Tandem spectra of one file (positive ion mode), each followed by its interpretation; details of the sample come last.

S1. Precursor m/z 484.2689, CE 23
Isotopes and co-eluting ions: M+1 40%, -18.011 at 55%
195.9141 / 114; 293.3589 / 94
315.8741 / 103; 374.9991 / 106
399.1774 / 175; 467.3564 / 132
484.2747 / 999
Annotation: No confident match or formula. Elutes at 362 s.

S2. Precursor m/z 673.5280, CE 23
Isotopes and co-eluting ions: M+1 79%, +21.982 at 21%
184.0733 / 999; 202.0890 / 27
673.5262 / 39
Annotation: Fragments are those of a sphingomyelin. Mass fits SM 32:2;O2, C37H73N2O6P, as [M+H]+. Elutes at 365 s.
Peak formulas, by exact mass: 673.5262 C37H74N2O6P+ (precursor); 184.0733 C5H15NO4P+

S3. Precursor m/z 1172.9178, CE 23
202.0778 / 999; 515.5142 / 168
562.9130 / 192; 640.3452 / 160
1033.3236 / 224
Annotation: No confident match or formula. Elutes at 334 s.

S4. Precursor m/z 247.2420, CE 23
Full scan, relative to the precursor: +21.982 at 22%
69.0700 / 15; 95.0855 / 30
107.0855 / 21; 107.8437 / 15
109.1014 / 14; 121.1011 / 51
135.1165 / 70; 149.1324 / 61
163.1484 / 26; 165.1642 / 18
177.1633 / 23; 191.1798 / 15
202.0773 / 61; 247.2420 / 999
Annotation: Composition C18H31+; not identified further. Elutes at 315 s.
Peak formulas, by exact mass: 247.2420 C18H31+ (precursor); 191.1798 C14H23+ (C4H8 lost); 177.1633 C13H21+ (C5H10 lost); 165.1642 C12H21+ (C6H10 lost); 163.1484 C12H19+ (C6H12 lost); 149.1324 C11H17+ (C7H14 lost); 135.1165 C10H15+ (C8H16 lost); 121.1011 C9H13+ (C9H18 lost); 109.1014 C8H13+ (C10H18 lost); 107.0855 C8H11+ (C10H20 lost); 95.0855 C7H11+ (C11H20 lost); 69.0700 C5H9+ (C13H22 lost)

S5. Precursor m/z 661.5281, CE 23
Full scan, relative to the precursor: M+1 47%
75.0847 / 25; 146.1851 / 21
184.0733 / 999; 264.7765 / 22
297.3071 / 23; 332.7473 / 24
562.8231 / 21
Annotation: sphingomyelin; SM 31:1;O2; C36H73N2O6P; [M+H]+. Elutes at 370 s.
Peak formulas, by exact mass: 184.0733 C5H15NO4P+

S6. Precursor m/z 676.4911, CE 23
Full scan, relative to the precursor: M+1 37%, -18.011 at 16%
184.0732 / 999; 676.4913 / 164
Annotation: Lipid PC 28:1 (C36H70NO8P, [M+H]+); chains and positions are not fixed. Elutes at 368 s.
Peak formulas, by exact mass: 676.4913 C36H71NO8P+ (precursor); 184.0732 C5H15NO4P+

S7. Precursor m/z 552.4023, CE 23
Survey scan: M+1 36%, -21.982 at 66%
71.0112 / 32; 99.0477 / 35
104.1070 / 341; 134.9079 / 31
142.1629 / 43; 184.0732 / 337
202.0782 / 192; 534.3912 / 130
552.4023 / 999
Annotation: lysophosphatidylcholine; LPC 20:0; C28H58NO7P; [M+H]+. Elutes at 334 s.
Peak formulas, by exact mass: 552.4023 C28H59NO7P+ (precursor); 534.3912 C28H57NO6P+ (H2O lost); 184.0732 C5H15NO4P+; 104.1070 C5H14NO+

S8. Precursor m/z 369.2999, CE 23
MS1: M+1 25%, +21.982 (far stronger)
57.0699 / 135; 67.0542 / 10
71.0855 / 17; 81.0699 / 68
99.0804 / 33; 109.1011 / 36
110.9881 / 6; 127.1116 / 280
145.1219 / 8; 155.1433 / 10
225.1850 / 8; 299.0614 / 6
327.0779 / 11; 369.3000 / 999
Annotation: Composition C22H41O4+; not identified further. Class: Fatty Acyls. Possibly formed in the source. Elutes at 365 s.
Peak formulas, by exact mass: 369.3000 C22H41O4+ (precursor); 127.1116 C8H15O+; 109.1011 C8H13+; 99.0804 C6H11O+; 81.0699 C6H9+; 71.0855 C5H11+; 57.0699 C4H9+

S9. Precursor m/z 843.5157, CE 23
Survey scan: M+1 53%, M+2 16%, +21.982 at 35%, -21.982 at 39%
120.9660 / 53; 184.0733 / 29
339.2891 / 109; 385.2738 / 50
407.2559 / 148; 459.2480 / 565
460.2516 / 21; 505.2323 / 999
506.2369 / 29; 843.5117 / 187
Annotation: Likely formula C46H77O10P ([M+Na]+, ion C46H77NaO10P+). Class: Glycerophospholipids. Elutes at 374 s.
Peak formulas, by exact mass: 843.5117 C46H77NaO10P+ (precursor); 505.2323 C25H39NaO7P+; 459.2480 C21H41NaO7P+; 385.2738 C25H37O3+; 339.2891 C21H39O3+

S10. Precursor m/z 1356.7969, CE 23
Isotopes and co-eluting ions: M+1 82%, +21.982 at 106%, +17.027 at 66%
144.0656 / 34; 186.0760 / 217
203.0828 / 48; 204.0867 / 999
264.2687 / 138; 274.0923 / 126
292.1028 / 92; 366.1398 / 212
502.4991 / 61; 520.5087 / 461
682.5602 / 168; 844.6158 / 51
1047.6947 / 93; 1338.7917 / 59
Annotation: Likely formula C65H117N3O26 ([M+H]+, ion C65H118N3O26+). Class: Sphingolipids. Elutes at 357 s.
Peak formulas, by exact mass: 1338.7917 C65H116N3O25+ (H2O lost); 1047.6947 C54H99N2O17+; 844.6158 C46H86NO12+; 502.4991 C34H64NO+; 366.1398 C14H24NO10+; 292.1028 C11H18NO8+; 274.0923 C11H16NO7+; 264.2687 C18H34N+; 204.0867 C8H14NO5+; 186.0760 C8H12NO4+
Candidates for C65H117N3O26 [M+H]+, with the chance of each: 0.47 GM2 d18:1/16:0, CCCCCCCCCCCCCC=CC(O)C(COC1OC(CO)C(OC2OC(CO)C(OC3OC(CO)C(O)C(O)C3NC(C)=O)C(OC3(C(=O)O)CC(O)C(NC(C)=O)C(C(O)C(O)CO)O3)C2O)C(O)C1O)NC(=O)CCCCCCCCCCCCCCC; 0.04 GM2 d20:1/14:0, CCCCCCCCCCCCCCCC=CC(O)C(COC1OC(CO)C(OC2OC(CO)C(OC3OC(CO)C(O)C(O)C3NC(C)=O)C(OC3(C(=O)O)CC(O)C(NC(C)=O)C(C(O)C(O)CO)O3)C2O)C(O)C1O)NC(=O)CCCCCCCCCCCCC; 0.04 CCCCCCCCCCCCCC=CC(O)C(COC1OC(CO)C(OC2OC(CO)C(OC3OC(COC4(C(=O)O)CC(O)C(NC(C)=O)C(C(O)C(O)CO)O4)C(O)C(O)C3NC(C)=O)C(O)C2O)C(O)C1O)NC(=O)CCCCCCCCCCCCCCC; 0.45 none of these

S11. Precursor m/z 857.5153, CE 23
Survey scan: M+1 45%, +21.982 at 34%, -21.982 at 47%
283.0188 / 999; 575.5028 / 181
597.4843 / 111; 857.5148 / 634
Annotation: Likely formula C43H79O13P ([M+Na]+, ion C43H79NaO13P+). Class: Glycerophospholipids. Elutes at 380 s.
Peak formulas, by exact mass: 857.5148 C43H79NaO13P+ (precursor); 575.5028 C37H67O4+; 283.0188 C6H13NaO9P+

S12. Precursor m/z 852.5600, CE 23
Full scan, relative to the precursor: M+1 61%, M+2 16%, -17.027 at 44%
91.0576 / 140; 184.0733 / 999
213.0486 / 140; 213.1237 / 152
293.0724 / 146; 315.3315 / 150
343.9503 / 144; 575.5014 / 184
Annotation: Composition C43H83NO13P+; not identified further. This ion alone may not settle the call. Elutes at 380 s.
Peak formulas, by exact mass: 575.5014 C37H67O4+; 184.0733 C5H15NO4P+

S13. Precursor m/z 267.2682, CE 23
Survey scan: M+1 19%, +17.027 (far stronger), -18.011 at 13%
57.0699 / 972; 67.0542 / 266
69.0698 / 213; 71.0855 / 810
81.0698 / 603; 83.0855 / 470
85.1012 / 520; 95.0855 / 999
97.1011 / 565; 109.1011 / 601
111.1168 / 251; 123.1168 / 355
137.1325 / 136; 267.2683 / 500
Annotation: Composition C18H35O+; not identified further. Class: Fatty Acyls. Elutes at 339 s.
Peak formulas, by exact mass: 267.2683 C18H35O+ (precursor); 137.1325 C10H17+ (C8H18O lost); 123.1168 C9H15+ (C9H20O lost); 111.1168 C8H15+ (C10H20O lost); 109.1011 C8H13+ (C10H22O lost); 97.1011 C7H13+ (C11H22O lost); 95.0855 C7H11+ (C11H24O lost); 85.1012 C6H13+ (C12H22O lost); 83.0855 C6H11+ (C12H24O lost); 81.0698 C6H9+ (C12H26O lost); 71.0855 C5H11+ (C13H24O lost); 69.0698 C5H9+ (C13H26O lost); 67.0542 C5H7+; 57.0699 C4H9+

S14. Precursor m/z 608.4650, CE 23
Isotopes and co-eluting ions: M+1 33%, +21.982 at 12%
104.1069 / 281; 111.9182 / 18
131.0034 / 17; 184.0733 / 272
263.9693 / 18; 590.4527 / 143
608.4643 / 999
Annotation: Lipid: LPC 24:0 (C32H66NO7P, [M+H]+). Elutes at 381 s.
Peak formulas, by exact mass: 608.4643 C32H67NO7P+ (precursor); 590.4527 C32H65NO6P+ (H2O lost); 184.0733 C5H15NO4P+; 104.1069 C5H14NO+

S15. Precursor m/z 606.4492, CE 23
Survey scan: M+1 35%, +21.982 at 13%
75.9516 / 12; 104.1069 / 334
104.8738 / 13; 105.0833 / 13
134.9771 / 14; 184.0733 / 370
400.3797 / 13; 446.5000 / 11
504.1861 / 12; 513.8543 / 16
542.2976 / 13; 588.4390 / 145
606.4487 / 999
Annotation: Level 3: LPC 24:1 | C32H64NO7P | [M+H]+. Elutes at 360 s.
Peak formulas, by exact mass: 606.4487 C32H65NO7P+ (precursor); 588.4390 C32H63NO6P+ (H2O lost); 184.0733 C5H15NO4P+; 104.1069 C5H14NO+

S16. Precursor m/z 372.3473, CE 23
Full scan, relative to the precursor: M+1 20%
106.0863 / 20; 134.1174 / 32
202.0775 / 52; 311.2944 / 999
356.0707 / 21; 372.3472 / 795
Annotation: Composition C22H46NO3+; not identified further. Class: Fatty Acyls. Elutes at 323 s.
Peak formulas, by exact mass: 372.3472 C22H46NO3+ (precursor); 311.2944 C20H39O2+ (C2H7NO lost)

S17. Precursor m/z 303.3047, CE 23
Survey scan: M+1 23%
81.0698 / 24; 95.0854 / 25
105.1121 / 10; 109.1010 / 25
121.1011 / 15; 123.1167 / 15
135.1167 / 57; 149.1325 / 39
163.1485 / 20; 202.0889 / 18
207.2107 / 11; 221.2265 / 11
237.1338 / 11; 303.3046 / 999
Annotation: Composition C22H39+; not identified further. Possibly formed in the source. Elutes at 365 s.
Peak formulas, by exact mass: 303.3046 C22H39+ (precursor); 221.2265 C16H29+ (C6H10 lost); 207.2107 C15H27+ (C7H12 lost); 163.1485 C12H19+ (C10H20 lost); 149.1325 C11H17+ (C11H22 lost); 135.1167 C10H15+ (C12H24 lost); 123.1167 C9H15+ (C13H24 lost); 121.1011 C9H13+ (C13H26 lost); 109.1010 C8H13+ (C14H26 lost); 95.0854 C7H11+; 81.0698 C6H9+

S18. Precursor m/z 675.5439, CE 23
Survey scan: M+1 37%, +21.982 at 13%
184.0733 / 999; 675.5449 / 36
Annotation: Likely formula C37H75N2O6P ([M+H]+, ion C37H76N2O6P+). Class: Sphingolipids. Elutes at 378 s.
Peak formulas, by exact mass: 675.5449 C37H76N2O6P+ (precursor); 184.0733 C5H15NO4P+

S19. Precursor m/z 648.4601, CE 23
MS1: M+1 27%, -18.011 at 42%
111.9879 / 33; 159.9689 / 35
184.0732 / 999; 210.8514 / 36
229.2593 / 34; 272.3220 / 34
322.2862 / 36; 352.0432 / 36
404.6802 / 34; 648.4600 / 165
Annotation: Lipid: PC 26:1 (C34H66NO8P, [M+H]+). Elutes at 352 s.
Peak formulas, by exact mass: 648.4600 C34H67NO8P+ (precursor); 184.0732 C5H15NO4P+

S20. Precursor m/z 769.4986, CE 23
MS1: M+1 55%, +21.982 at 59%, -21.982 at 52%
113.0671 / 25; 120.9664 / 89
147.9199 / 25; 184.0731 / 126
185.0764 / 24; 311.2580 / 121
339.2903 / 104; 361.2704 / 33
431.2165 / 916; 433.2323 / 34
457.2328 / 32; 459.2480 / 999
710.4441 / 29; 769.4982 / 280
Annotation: Likely formula C40H75O10P ([M+Na]+, ion C40H75NaO10P+). Class: Glycerophospholipids. Elutes at 370 s.
Peak formulas, by exact mass: 769.4982 C40H75NaO10P+ (precursor); 459.2480 C21H41NaO7P+; 431.2165 C19H37NaO7P+; 311.2580 C19H35O3+; 184.0731 C9H12O4+•

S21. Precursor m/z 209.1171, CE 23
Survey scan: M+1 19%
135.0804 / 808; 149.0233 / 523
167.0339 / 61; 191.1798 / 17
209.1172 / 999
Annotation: Composition C12H17O3+; not identified further. Elutes at 355 s.
Peak formulas, by exact mass: 209.1172 C12H17O3+ (precursor); 135.0804 C9H11O+ (C3H6O2 lost)

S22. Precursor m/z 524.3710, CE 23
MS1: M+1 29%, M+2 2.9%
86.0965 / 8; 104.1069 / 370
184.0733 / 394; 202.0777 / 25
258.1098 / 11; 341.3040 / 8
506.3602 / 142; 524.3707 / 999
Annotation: Lipid: LPC 18:0 (C26H54NO7P, [M+H]+). Elutes at 315 s.
Peak formulas, by exact mass: 524.3707 C26H55NO7P+ (precursor); 506.3602 C26H53NO6P+ (H2O lost); 184.0733 C5H15NO4P+; 104.1069 C5H14NO+

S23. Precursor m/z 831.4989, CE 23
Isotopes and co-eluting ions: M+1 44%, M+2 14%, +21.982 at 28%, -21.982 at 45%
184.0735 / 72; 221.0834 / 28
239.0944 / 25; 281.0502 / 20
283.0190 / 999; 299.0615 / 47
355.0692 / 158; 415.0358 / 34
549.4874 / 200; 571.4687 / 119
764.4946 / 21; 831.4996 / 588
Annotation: Likely formula C41H77O13P ([M+Na]+, ion C41H77NaO13P+). Class: Glycerophospholipids. Elutes at 376 s.
Peak formulas, by exact mass: 831.4996 C41H77NaO13P+ (precursor); 571.4687 C35H64NaO4+; 549.4874 C35H65O4+; 283.0190 C6H13NaO9P+

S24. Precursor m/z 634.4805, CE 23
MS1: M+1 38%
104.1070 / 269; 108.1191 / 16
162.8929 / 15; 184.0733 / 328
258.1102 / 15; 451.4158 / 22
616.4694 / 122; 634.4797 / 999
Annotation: Likely formula C34H68NO7P ([M+H]+, ion C34H69NO7P+). Class: Glycerophospholipids. Elutes at 383 s.
Peak formulas, by exact mass: 634.4797 C34H69NO7P+ (precursor); 616.4694 C34H67NO6P+ (H2O lost); 258.1102 C8H21NO6P+; 184.0733 C5H15NO4P+; 104.1070 C5H14NO+

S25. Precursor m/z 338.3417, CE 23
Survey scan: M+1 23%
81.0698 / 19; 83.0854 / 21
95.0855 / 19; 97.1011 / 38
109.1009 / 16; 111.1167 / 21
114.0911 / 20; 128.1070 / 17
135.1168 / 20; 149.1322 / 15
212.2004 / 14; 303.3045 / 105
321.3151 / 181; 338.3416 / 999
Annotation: Composition C22H44NO+; not identified further. Class: Fatty Acyls. Elutes at 366 s.
Peak formulas, by exact mass: 338.3416 C22H44NO+ (precursor); 321.3151 C22H41O+ (NH3 lost); 303.3045 C22H39+ (H2O + NH3 lost); 212.2004 C13H26NO+ (C9H18 lost); 149.1322 C11H17+ (C11H27NO lost); 135.1168 C10H15+; 128.1070 C7H14NO+; 114.0911 C6H12NO+; 111.1167 C8H15+; 109.1009 C8H13+; 97.1011 C7H13+; 95.0855 C7H11+; 83.0854 C6H11+; 81.0698 C6H9+

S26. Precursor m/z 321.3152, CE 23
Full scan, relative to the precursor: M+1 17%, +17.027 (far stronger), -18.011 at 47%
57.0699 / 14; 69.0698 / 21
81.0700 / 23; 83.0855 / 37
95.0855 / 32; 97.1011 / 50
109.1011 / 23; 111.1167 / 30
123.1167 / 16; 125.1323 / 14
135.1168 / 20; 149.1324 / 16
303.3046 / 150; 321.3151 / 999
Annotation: Composition C22H41O+; not identified further. Class: Fatty Acyls. Elutes at 364 s.
Peak formulas, by exact mass: 321.3151 C22H41O+ (precursor); 303.3046 C22H39+ (H2O lost); 149.1324 C11H17+ (C11H24O lost); 135.1168 C10H15+ (C12H26O lost); 125.1323 C9H17+ (C13H24O lost); 123.1167 C9H15+ (C13H26O lost); 111.1167 C8H15+; 109.1011 C8H13+; 97.1011 C7H13+; 95.0855 C7H11+; 83.0855 C6H11+; 81.0700 C6H9+; 69.0698 C5H9+; 57.0699 C4H9+

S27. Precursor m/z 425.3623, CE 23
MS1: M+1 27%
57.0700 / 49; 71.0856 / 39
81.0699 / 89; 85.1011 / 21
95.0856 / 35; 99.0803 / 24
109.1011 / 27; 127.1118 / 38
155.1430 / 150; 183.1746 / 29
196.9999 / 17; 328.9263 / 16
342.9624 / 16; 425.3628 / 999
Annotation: Composition C26H49O4+; not identified further. Elutes at 368 s.
Peak formulas, by exact mass: 425.3628 C26H49O4+ (precursor); 183.1746 C12H23O+; 155.1430 C10H19O+; 127.1118 C8H15O+; 109.1011 C8H13+; 99.0803 C6H11O+; 95.0856 C7H11+; 85.1011 C6H13+; 81.0699 C6H9+; 71.0856 C5H11+; 57.0700 C4H9+

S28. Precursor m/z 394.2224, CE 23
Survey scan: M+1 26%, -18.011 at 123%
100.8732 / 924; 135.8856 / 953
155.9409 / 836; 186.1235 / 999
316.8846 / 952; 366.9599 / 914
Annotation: No confident match or formula. Elutes at 356 s.

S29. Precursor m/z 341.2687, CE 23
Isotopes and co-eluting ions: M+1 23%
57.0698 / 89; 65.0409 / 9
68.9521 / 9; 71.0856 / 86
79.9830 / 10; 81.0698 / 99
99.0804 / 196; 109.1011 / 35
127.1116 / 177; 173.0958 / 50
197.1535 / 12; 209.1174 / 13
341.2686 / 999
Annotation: Composition C20H37O4+; not identified further. Elutes at 375 s.
Peak formulas, by exact mass: 341.2686 C20H37O4+ (precursor); 197.1535 C12H21O2+ (C8H16O2 lost); 173.0958 C12H13O+ (C8H24O3 lost); 127.1116 C8H15O+; 109.1011 C8H13+; 99.0804 C6H11O+; 81.0698 C6H9+; 71.0856 C5H11+; 57.0698 C4H9+

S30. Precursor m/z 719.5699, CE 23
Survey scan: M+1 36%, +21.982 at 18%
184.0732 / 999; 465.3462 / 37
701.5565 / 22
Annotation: Likely formula C39H79N2O7P ([M+H]+, ion C39H80N2O7P+). Elutes at 367 s.
Peak formulas, by exact mass: 184.0732 C5H15NO4P+

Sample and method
Organism: Homo sapiens
Acquired on: Thermo Orbitrap Exploris 240
Study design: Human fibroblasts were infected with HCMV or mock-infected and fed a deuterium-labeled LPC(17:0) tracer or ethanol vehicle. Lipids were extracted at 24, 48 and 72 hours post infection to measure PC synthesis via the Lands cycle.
Run details: material: cultured fibroblast cells; strain: HFF-hTERT fibroblasts; treatment: HCMV infection (TB40/E-GFP); time: 48 hours post infection; sample source: Primary human fibroblast cells (HFF)
Project: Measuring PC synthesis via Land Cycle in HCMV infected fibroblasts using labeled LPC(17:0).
